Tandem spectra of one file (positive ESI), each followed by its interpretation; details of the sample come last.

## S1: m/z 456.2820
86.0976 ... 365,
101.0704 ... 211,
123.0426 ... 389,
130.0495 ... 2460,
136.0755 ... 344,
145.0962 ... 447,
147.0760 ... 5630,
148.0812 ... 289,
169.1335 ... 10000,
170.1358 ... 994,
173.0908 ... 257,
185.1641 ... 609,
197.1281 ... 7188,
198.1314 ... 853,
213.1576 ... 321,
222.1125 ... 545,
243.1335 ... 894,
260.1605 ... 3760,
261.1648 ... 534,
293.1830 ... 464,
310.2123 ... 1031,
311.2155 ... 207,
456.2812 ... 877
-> Likely formula C21H37N5O6 ([M+H]+, ion C21H38N5O6+). Likely class: Polypeptides. RT 225 s.
Possible structures for C21H37N5O6 [M+H]+ (probability): CC(C)CC(NC(=O)C(NC(=O)C1CCCN1)C(C)C)C(=O)NC(CCC(N)=O)C(=O)O (in silico), p=0.14; CCC(C)C(NC(=O)C(NC(=O)C1CCCN1)C(C)C)C(=O)NC(CCC(N)=O)C(=O)O (in silico), p=0.07; not listed, p=0.79
Fragment ions: m/z 130.0495 C5H8NO3+; m/z 145.0962 C6H13N2O2+; m/z 147.0760 C5H11N2O3+; m/z 169.1335 C9H17N2O+; m/z 185.1641 C10H21N2O+; m/z 197.1281 C10H17N2O2+; m/z 222.1125 C12H16NO3+; m/z 243.1335 C11H19N2O4+; m/z 260.1605 C11H22N3O4+; m/z 310.2123 C16H28N3O3+; m/z 456.2812 C21H38N5O6+ precursor

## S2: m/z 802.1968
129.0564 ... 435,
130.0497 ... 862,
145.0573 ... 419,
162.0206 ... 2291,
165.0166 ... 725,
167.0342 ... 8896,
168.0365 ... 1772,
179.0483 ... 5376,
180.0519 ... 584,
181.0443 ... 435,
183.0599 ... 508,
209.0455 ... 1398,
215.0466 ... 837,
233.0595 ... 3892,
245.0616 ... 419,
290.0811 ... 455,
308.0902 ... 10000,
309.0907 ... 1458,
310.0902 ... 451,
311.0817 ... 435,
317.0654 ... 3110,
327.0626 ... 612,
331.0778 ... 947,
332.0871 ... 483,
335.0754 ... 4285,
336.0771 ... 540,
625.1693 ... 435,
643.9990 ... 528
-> Likely formula C32H39N3O19S ([M+H]+, ion C32H40N3O19S+). Likely class: Carboxylic acids and derivatives. RT 228 s.
Fragment ions: m/z 130.0497 C5H8NO3+; m/z 167.0342 C8H7O4+; m/z 181.0443 C4H9N2O6+; m/z 183.0599 C4H11N2O6+; m/z 209.0455 C10H9O5+; m/z 215.0466 C8H11N2O3S+; m/z 311.0817 C20H11N2O2+

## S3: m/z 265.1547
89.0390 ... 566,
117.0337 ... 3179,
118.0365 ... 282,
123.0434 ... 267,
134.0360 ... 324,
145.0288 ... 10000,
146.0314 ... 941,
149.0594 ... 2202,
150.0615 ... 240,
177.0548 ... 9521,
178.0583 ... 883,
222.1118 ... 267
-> Feruloylputrescine, C14H20N2O3, [M+H]+, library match (level 2). SMILES COc1cc(C=CC(=O)NCCCCN)ccc1O. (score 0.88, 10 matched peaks). RT 231 s.
Fragment ions: m/z 89.0390 C7H5+; m/z 117.0337 C8H5O+; m/z 145.0288 C9H5O2+; m/z 149.0594 C9H9O2+ (piece *C=Cc1ccc(O)c(OC)c1); m/z 177.0548 C10H9O3+ feruloyl acylium

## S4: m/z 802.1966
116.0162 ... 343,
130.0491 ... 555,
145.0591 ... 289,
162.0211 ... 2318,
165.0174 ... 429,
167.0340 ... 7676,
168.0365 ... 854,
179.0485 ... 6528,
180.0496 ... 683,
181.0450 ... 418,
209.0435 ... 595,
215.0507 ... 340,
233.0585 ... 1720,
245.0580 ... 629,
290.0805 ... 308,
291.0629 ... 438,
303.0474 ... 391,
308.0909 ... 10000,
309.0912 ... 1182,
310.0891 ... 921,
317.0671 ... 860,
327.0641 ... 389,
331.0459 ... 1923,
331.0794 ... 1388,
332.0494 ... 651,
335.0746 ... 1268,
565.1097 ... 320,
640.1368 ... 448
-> Likely formula C32H39N3O19S ([M+H]+, ion C32H40N3O19S+). Likely class: Carboxylic acids and derivatives. RT 231 s.
Fragment ions: m/z 130.0491 C5H8NO3+; m/z 162.0211 C5H8NO3S+; m/z 165.0174 C8H5O4+; m/z 167.0340 C8H7O4+; m/z 181.0450 C4H9N2O6+; m/z 209.0435 C10H9O5+

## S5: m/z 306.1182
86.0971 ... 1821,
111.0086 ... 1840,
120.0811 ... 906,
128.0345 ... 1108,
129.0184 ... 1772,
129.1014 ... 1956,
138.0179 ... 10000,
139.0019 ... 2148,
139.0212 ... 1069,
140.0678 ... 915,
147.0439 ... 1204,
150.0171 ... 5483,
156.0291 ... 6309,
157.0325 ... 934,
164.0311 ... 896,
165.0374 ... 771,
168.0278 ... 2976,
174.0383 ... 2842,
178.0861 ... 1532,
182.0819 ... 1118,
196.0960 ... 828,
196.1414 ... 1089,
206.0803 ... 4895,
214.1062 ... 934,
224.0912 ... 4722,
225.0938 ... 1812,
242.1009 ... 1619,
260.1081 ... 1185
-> Likely formula C12H19NO8 ([M+H]+, ion C12H20NO8+). Likely class: Carboxylic acids and derivatives. RT 232 s.
Possible structures for C12H19NO8 [M+H]+ (probability): CC(C)CC(NC(=O)C(O)(CC(=O)O)CC(=O)O)C(=O)O (in silico), p=0.06; CCC(C)C(NC(=O)C(O)(CC(=O)O)CC(=O)O)C(=O)O (in silico), p=0.04; not listed, p=0.90
Fragment ions: m/z 86.0971 C5H12N+; m/z 111.0086 C5H3O3+; m/z 120.0811 C8H10N+; m/z 128.0345 C5H6NO3+; m/z 129.0184 C5H5O4+; m/z 138.0179 C6H4NO3+; m/z 147.0439 C9H7O2+; m/z 156.0291 C6H6NO4+; m/z 168.0278 C7H6NO4+; m/z 174.0383 C6H8NO5+; m/z 178.0861 C10H12NO2+; m/z 182.0819 C9H12NO3+; m/z 196.0960 C10H14NO3+; m/z 206.0803 C11H12NO3+; m/z 214.1062 C10H16NO4+; m/z 224.0912 C11H14NO4+; m/z 242.1009 C11H16NO5+

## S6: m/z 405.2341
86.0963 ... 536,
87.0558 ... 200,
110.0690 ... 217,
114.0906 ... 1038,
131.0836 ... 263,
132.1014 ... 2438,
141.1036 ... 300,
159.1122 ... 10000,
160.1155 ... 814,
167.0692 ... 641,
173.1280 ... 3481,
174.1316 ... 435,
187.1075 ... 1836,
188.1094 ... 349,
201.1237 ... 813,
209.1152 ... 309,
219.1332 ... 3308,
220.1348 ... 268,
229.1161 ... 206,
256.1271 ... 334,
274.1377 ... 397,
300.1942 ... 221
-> Likely formula C17H32N4O7 ([M+H]+, ion C17H33N4O7+). Likely class: Polypeptides. RT 250 s.
Possible structures for C17H32N4O7 [M+H]+ (probability): CC(C)CC(NC(=O)C(CO)NC(=O)C(NC(=O)C(N)CO)C(C)C)C(=O)O (in silico), p=0.16; CCC(C)C(NC(=O)C(CO)NC(=O)C(NC(=O)C(N)CO)C(C)C)C(=O)O (in silico), p=0.06; not listed, p=0.78
Fragment ions: m/z 86.0963 C5H12N+; m/z 114.0906 C6H12NO+; m/z 132.1014 C6H14NO2+; m/z 159.1122 C7H15N2O2+; m/z 167.0692 C9H11O3+; m/z 173.1280 C8H17N2O2+; m/z 187.1075 C8H15N2O3+; m/z 201.1237 C9H17N2O3+; m/z 219.1332 C9H19N2O4+

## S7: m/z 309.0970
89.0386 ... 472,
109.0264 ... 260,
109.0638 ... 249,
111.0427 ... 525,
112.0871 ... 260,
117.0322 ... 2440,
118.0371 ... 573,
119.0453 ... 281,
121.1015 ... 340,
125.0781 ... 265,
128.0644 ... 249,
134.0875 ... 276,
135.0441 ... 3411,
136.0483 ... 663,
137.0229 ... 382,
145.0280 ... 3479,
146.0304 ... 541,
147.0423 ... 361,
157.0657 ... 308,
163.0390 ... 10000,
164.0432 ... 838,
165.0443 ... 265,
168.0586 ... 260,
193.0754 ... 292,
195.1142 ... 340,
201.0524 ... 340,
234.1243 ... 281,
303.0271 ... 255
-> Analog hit: Dattelic acid | O=C(C=Cc1ccc(O)c(O)c1)OC1CC(C(=O)O)=CC(O)C1O | [M+H]+ | delta -27.9949 | -CO. Likely C15H16O7, observed as [M+H]+. The formula is firmer than the structure. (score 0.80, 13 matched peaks). RT 252 s.
Fragment ions: m/z 89.0386 C7H5+; m/z 109.0638 C7H9O+; m/z 111.0427 C6H7O2+; m/z 117.0322 C8H5O+; m/z 135.0441 C8H7O2+; m/z 145.0280 C9H5O2+; m/z 163.0390 C9H7O3+

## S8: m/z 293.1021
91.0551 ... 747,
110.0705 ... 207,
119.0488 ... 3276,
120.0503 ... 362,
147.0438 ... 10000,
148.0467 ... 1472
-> The ion is C15H17O6+. Likely class: Cinnamic acids and derivatives. Possibly formed in the source. RT 263 s.
Fragment ions: m/z 91.0551 C7H7+; m/z 119.0488 C8H7O+; m/z 147.0438 C9H7O2+

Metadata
Species: Solanum tuberosum
Mass spectrometer: maXis Impact
Material: potato tuber
Strain: Purple Majesty
Method: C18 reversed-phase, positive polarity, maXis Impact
Flesh color: Purple
Treatment: Steamed
Dataset: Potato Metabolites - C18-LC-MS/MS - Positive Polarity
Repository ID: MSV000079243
